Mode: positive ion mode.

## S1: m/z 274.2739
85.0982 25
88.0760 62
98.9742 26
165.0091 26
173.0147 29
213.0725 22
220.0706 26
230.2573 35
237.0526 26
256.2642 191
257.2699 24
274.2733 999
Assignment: Composition C16H36NO2+; not identified further. (p = 0.91). Retention time: 4.6 min.
Candidates, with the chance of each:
  Lauryldiethanolamine, CCCCCCCCCCCCN(CCO)CCO as [M+H]+: 12%
  Palmitic acid, CCCCCCCCCCCCCCCC(=O)O as [M+NH4]+: 10%
  none of these: 78%
Peak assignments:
  88.0760 = C4H10NO+ (C12H26O lost)
  256.2642 = C16H34NO+ (H2O lost)
  274.2733 = C16H36NO2+ precursor

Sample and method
Run details: blank injection
